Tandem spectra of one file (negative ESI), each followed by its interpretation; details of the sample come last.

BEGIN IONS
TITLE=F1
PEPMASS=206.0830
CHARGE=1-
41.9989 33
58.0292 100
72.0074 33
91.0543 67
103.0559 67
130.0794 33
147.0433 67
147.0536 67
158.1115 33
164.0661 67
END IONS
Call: Composition C11H12NO3-; not identified further. Class: Carboxylic acids and derivatives. Confidence 1.00. Retention 3.3 min.
Annotated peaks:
- 103.0559 C8H7- loss of C3H5NO3
- 91.0543 C7H7- loss of C4H5NO3
- 58.0292 C2H4NO- loss of C9H8O2
- 41.9989 CNO- loss of C10H12O2

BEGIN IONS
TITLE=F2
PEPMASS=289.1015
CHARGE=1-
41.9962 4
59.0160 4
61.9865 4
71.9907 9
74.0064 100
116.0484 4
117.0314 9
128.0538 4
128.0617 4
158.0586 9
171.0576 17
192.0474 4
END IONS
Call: Likely formula C15H18N2O2S ([M-H]-, ion C15H17N2O2S-). Confidence 0.97. Retention 2.6 min.
Annotated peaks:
- 192.0474 C10H10NOS- loss of C5H7NO
- 171.0576 C10H7N2O- loss of C5H10OS
- 128.0538 C6H10NS- loss of C9H7NO2
- 74.0064 C2H4NS-
- 71.9907 C2H2NS-
Candidates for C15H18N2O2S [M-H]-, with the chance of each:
- CC1(C)CN2C(=O)C(NC(=O)Cc3ccccc3)C2S1 (in silico) (0.20)
- something else (0.80)

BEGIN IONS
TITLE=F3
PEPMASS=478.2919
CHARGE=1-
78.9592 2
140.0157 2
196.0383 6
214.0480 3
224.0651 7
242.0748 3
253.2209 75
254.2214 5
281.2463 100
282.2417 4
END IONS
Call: [M-H]- of LPE 18:1, C23H46NO7P (rule-based lipid annotation). Retention 3.1 min.
Annotated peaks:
- 281.2463 C18H33O2- loss of C5H12NO5P
- 196.0383 C5H11NO5P-

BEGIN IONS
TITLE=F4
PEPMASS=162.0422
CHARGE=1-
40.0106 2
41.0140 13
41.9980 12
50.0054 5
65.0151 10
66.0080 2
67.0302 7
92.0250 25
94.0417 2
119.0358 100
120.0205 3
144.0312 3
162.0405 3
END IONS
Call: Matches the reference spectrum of Pterin. Formula C6H5N5O, ion [M-H]-, structure N=c1nc(O)c2nccnc2[nH]1. (Organoheterocyclic compounds > Pteridines and derivatives). Retention 3.1 min.
Annotated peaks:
- 162.0405 C6H4N5O- (precursor)
- 119.0358 C5H3N4- loss of HNCO
- 94.0417 C4H4N3- loss of C2N2O
- 92.0250 C4H2N3- loss of C2H2N2O
- 67.0302 C3H3N2- loss of C3HN3O
- 65.0151 C3HN2- loss of C3H3N3O

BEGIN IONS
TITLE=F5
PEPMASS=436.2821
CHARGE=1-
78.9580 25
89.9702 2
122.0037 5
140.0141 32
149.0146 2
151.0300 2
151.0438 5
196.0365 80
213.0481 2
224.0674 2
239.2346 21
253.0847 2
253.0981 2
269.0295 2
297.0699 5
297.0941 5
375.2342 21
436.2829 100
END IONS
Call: Composition C21H43NO6P-; not identified further. Class: Glycerophospholipids. Confidence 1.00. Retention 3.1 min.
Annotated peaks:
- 436.2829 C21H43NO6P- (precursor)
- 196.0365 C5H11NO5P-
- 78.9580 O3P-

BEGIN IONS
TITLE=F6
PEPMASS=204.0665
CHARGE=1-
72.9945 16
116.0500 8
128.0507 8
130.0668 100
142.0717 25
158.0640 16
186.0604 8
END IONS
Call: Composition C11H10NO3-; not identified further. Confidence 0.97. Retention 2.5 min.
Annotated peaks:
- 130.0668 C9H8N- loss of C2H2O3
- 128.0507 C9H6N- loss of C2H4O3
- 116.0500 C8H6N- loss of C3H4O3

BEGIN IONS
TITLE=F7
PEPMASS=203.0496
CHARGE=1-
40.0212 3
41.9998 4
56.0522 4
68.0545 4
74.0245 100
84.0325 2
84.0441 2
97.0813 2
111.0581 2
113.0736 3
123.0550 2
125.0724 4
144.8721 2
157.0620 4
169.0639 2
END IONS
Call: Likely formula C7H12N2O3S ([M-H]-, ion C7H11N2O3S-). Class: Carboxylic acids and derivatives. Confidence 0.99. Retention 3.7 min.
Annotated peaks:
- 74.0245 C2H4NO2- loss of C5H7NOS
Candidates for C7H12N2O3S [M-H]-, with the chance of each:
- O=C(O)CNC(=O)C1CCSCN1 (in silico) (0.13)
- 2-[(2-methyl-1,3-thiazolidine-4-carbonyl)amino]acetic acid, CC1NC(C(=O)NCC(=O)O)CS1 (0.06)
- something else (0.81)

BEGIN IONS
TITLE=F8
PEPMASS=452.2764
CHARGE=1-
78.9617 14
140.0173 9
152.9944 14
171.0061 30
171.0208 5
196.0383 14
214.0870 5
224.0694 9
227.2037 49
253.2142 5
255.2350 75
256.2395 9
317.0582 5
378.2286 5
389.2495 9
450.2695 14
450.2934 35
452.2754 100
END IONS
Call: [M-H]- of LPE 16:0, C21H44NO7P (rule-based lipid annotation). Retention 3.1 min.
Annotated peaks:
- 389.2495 C20H38O5P- loss of CH5NO2
- 255.2350 C16H31O2- loss of C5H12NO5P
- 224.0694 C7H15NO5P-
- 214.0870 C13H12NO2-
- 196.0383 C5H11NO5P-
- 171.0208 C7H8O3P-
- 171.0061 C3H8O6P-

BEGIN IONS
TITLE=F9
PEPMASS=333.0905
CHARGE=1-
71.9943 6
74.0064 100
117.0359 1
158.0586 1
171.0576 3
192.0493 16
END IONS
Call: Neutral formula C16H18N2O4S ([M-H]-); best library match Penicillin G, SMILES CC1(C)SC2C(N=C(O)Cc3ccccc3)C(=O)N2C1C(=O)O. Compound class: Organic acids and derivatives > Carboxylic acids and derivatives. Retention 2.6 min.
Annotated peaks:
- 192.0493 C10H10NOS- loss of C6H7NO3
- 171.0576 C10H7N2O- loss of C6H10O3S
- 117.0359 C8H5O-
- 74.0064 C2H4NS-

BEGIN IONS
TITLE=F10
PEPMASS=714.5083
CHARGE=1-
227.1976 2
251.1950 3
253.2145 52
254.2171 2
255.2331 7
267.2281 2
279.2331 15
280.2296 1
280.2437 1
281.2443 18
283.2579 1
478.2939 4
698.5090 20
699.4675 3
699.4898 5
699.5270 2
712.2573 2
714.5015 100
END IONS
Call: Level 3: PE 16:0_18:2 | C39H74NO8P | [M-H]-. Retention 2.4 min.
Annotated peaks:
- 714.5015 C39H73NO8P- (precursor)
- 478.2939 C23H45NO7P-
- 279.2331 C18H31O2-
- 255.2331 C16H31O2-

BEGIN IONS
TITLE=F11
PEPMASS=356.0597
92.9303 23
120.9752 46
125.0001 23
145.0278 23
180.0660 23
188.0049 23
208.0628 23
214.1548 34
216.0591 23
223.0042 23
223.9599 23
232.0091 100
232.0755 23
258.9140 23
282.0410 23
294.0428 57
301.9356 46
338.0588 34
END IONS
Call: No annotation. Retention 3.8 min.

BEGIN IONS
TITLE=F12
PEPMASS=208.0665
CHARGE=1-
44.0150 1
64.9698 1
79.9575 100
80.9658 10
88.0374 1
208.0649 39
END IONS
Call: Likely formula C7H15NO4S ([M-H]-, ion C7H14NO4S-). Confidence 1.00. Retention 3.7 min.
Annotated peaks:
- 208.0649 C7H14NO4S- (precursor)
- 80.9658 HO3S- loss of C7H13NO

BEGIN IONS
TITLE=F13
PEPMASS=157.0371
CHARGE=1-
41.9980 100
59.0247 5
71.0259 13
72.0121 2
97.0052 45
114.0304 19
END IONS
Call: Putatively Allantoin (C4H6N4O3, [M-H]-): C1(NC(N)=O)NC(=O)NC1=O. Class: Organoheterocyclic compounds > Azoles. Retention 3.0 min.
Annotated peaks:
- 114.0304 C3H4N3O2- loss of HNCO
- 97.0052 C3HN2O2- loss of CH4N2O
- 71.0259 C2H3N2O- loss of C2H2N2O2
- 41.9980 CNO- cyanate

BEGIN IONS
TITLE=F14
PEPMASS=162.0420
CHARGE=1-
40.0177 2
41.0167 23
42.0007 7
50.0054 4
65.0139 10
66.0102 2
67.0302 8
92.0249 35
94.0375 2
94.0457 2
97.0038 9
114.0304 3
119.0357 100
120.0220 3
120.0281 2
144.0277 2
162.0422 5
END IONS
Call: Pterin, C6H5N5O, [M-H]-, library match (level 2). SMILES N=c1nc(O)c2nccnc2[nH]1. Compound class: Pteridines and derivatives. Retention 3.0 min.
Annotated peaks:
- 162.0422 C6H4N5O- (precursor)
- 119.0357 C5H3N4- loss of HNCO
- 92.0249 C4H2N3- loss of C2H2N2O
- 67.0302 C3H3N2- loss of C3HN3O
- 65.0139 C3HN2- loss of C3H3N3O

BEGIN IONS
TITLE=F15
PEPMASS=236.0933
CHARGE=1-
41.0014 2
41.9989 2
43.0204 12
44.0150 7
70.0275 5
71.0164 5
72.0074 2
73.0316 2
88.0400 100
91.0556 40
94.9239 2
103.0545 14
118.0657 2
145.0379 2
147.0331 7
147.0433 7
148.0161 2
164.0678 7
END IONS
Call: Putatively N-lactoyl-phenylalanine (C12H15NO4, [M-H]-): CC(O)C(=O)NC(Cc1ccccc1)C(=O)O. Belongs to Organic acids and derivatives > Carboxylic acids and derivatives. Retention 2.7 min.
Annotated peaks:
- 118.0657 C8H8N- loss of C4H6O4
- 103.0545 C8H7- loss of C4H7NO4
- 91.0556 C7H7- loss of C5H7NO4
- 88.0400 C3H6NO2- loss of C9H8O2
- 44.0150 CH2NO- loss of C11H12O3
- 41.9989 CNO- cyanate

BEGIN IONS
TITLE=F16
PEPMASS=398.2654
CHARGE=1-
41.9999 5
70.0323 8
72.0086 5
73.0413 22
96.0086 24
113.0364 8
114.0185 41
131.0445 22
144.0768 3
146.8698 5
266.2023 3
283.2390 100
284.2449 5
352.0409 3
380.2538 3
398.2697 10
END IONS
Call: Composition C20H36N3O5-; not identified further. Class: Carboxylic acids and derivatives. Confidence 1.00. Retention 3.4 min.
Annotated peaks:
- 398.2697 C20H36N3O5- (precursor)
- 283.2390 C16H31N2O2- loss of C4H5NO3
- 114.0185 C4H4NO3-
- 113.0364 C4H5N2O2-
- 96.0086 C4H2NO2-
- 73.0413 C2H5N2O-
- 72.0086 C2H2NO2-
- 41.9999 CNO-

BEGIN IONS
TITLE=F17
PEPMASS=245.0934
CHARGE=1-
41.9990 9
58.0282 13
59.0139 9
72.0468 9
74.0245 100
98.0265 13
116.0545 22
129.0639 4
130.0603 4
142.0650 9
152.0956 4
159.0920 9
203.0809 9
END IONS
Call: N-Acetyltryptophan, C13H14N2O3, [M-H]-, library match (level 2). SMILES c12ccccc1[nH]cc2CC(NC(C)=O)C(=O)O. Retention 3.2 min.
Annotated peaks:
- 203.0809 C11H11N2O2- loss of C2H2O
- 159.0920 C10H11N2- loss of C3H2O3
- 142.0650 C10H8N- loss of C3H5NO3
- 74.0245 C2H4NO2- glycinate
- 72.0468 C3H6NO- loss of C10H7NO2

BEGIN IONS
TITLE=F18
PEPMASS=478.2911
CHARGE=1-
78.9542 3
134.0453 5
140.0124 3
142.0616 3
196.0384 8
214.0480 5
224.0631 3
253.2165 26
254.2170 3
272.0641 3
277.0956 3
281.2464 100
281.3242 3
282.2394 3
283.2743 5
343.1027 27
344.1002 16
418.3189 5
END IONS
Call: lysophosphatidylethanolamine; LPE 18:1; C23H46NO7P; [M-H]-. Retention 2.9 min.
Annotated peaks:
- 281.2464 C18H33O2- loss of C5H12NO5P
- 253.2165 C16H29O2-
- 214.0480 C5H13NO6P-
- 196.0384 C5H11NO5P-
- 134.0453 C4H8NO4-

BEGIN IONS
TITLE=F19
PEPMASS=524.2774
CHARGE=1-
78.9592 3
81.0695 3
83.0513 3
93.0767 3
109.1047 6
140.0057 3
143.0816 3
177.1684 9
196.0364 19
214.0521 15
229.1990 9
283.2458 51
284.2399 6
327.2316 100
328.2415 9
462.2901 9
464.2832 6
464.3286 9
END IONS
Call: Level 3: LPE 22:6 | C27H44NO7P | [M-H]-. Retention 3.1 min.
Annotated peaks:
- 284.2399 C20H30N-
- 214.0521 C12H8NO3-

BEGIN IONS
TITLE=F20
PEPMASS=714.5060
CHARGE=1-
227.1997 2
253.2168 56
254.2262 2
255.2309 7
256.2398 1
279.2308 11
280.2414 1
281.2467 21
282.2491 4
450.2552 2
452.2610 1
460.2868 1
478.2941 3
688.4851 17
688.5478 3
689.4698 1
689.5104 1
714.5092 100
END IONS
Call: Composition C39H73NO8P-; not identified further. Class: Glycerophospholipids. Confidence 1.00. Retention 2.5 min.
Annotated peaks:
- 714.5092 C39H73NO8P- (precursor)
- 478.2941 C23H45NO7P-
- 281.2467 C18H33O2-
- 279.2308 C18H31O2-
- 255.2309 C16H31O2-
- 253.2168 C16H29O2-

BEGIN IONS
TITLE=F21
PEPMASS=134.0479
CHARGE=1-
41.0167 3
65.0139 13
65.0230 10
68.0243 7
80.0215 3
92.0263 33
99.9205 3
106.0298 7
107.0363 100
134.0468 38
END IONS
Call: Level 2: Adenine | C5H5N5 | [M-H]- | Nc1ncnc2[nH]cnc12. Retention 2.7 min.
Annotated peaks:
- 134.0468 C5H4N5- (precursor)
- 107.0363 C4H3N4- loss of HCN
- 92.0263 C4H2N3- loss of CH2N2
- 65.0139 C3HN2- loss of C2H3N3

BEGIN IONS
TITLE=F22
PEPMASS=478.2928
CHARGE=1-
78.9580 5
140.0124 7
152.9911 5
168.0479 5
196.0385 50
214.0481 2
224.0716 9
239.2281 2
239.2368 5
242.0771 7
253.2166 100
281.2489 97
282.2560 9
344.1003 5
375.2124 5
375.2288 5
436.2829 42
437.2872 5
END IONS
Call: Level 3: LPE 18:1 | C23H46NO7P | [M-H]-. Retention 3.1 min.
Annotated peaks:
- 436.2829 C21H43NO6P- loss of C2H2O
- 375.2288 C19H36O5P- loss of C4H9NO2
- 375.2124 C22H32O3P- loss of CH13NO4
- 281.2489 C18H33O2- loss of C5H12NO5P
- 253.2166 C16H29O2-
- 239.2368 C16H31O-
- 196.0385 C5H11NO5P-
- 140.0124 C2H7NO4P-
- 78.9580 O3P-

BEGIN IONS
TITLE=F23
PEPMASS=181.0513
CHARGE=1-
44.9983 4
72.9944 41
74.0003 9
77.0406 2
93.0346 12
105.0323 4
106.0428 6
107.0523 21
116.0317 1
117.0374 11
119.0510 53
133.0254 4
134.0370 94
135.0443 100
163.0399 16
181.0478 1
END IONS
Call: [M-H]- of Hydroxyphenyllactic acid (C9H10O4); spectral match. O=C(O)C(O)Cc1ccc(O)cc1. Retention 3.7 min.
Annotated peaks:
- 163.0399 C9H7O3- loss of H2O
- 135.0443 C8H7O2- loss of CH2O2
- 119.0510 C8H7O- loss of CH2O3
- 93.0346 C6H5O- loss of C3H4O3
- 77.0406 C6H5- loss of C3H4O4
- 72.9944 C2HO3- loss of C7H8O

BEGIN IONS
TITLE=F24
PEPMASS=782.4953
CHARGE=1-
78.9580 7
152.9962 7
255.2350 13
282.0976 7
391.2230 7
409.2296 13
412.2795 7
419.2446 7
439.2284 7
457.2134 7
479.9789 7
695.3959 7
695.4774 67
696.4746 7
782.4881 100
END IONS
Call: C42H73NO10P- fits the precursor and fragments; [M-H]- of C42H74NO10P. Structure not assigned. Retention 3.3 min.
Annotated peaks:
- 695.3959 C37H60O10P- loss of C5H13N
- 439.2284 C23H36O6P-
- 282.0976 C13H16NO6-
- 255.2350 C16H31O2-
- 152.9962 C3H6O5P-
- 78.9580 O3P-

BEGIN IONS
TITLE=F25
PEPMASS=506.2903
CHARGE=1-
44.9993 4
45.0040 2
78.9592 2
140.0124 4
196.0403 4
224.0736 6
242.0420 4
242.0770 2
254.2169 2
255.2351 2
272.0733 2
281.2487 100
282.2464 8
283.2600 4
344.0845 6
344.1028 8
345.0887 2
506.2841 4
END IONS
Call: Likely formula C24H46NO8P ([M-H]-, ion C24H45NO8P-). Class: Glycerophospholipids. Confidence 0.96. Retention 2.8 min.
Annotated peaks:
- 506.2841 C24H45NO8P- (precursor)
- 281.2487 C18H33O2-
- 224.0736 C14H10NO2-
Candidates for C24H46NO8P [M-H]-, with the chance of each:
- CCCCCCCCC=CCCCCCCCC(=O)OCC(COP(=O)(O)OCCN)OC=O (in silico) (0.15)
- CCCCCCCCC=CCCCCCCCC(=O)OC(COC=O)COP(=O)(O)OCCN (in silico) (0.08)
- something else (0.77)

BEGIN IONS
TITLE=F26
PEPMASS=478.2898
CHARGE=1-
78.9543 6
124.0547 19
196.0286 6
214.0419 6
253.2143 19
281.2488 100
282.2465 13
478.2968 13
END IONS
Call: Likely formula C23H46NO7P ([M-H]-, ion C23H45NO7P-). Class: Glycerophospholipids. Confidence 0.94. Retention 2.4 min.
Annotated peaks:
- 478.2968 C23H45NO7P- (precursor)
- 281.2488 C18H33O2- loss of C5H12NO5P

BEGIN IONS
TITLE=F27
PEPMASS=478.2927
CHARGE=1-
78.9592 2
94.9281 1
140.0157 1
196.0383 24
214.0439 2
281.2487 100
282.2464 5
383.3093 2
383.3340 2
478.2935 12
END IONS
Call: Fragments are those of a lysophosphatidylethanolamine. Mass fits LPE 18:1, C23H46NO7P, as [M-H]-. Retention 3.2 min.
Annotated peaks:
- 478.2935 C23H45NO7P- (precursor)
- 281.2487 C18H33O2- loss of C5H12NO5P
- 196.0383 C5H11NO5P-

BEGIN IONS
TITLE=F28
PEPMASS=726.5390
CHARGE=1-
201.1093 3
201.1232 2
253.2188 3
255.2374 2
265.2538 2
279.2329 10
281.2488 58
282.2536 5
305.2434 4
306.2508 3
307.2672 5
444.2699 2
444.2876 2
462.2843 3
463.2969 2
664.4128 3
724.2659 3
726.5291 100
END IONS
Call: Level 3: C41H78NO7P | [M-H]- | PE O-36:3 or isomer. Only the total of carbons and double bonds is known. Retention 2.4 min.
Annotated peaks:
- 444.2876 C23H43NO5P-
- 281.2488 C18H33O2-
- 279.2329 C18H31O2-

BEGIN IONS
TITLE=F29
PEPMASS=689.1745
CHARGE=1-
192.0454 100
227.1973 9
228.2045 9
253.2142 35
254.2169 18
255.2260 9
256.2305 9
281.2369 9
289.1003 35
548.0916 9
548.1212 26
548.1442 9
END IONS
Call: Composition C32H34N4NaO8S2-; not identified further. Another ion of the same compound would help confirm this. Confidence 0.93. Retention 2.2 min.

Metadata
Organism: Homo sapiens
MS platform: ABI Sciex 6600 TripleTOF
Preparation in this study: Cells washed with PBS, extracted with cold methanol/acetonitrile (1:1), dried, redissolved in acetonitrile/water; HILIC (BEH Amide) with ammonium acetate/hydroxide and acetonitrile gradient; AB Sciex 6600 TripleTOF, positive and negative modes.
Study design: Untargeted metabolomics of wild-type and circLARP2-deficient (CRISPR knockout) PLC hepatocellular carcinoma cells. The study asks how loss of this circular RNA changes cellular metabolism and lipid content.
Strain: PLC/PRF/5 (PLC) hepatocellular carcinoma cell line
Genotype: wild type
Material: Cultured cells
Run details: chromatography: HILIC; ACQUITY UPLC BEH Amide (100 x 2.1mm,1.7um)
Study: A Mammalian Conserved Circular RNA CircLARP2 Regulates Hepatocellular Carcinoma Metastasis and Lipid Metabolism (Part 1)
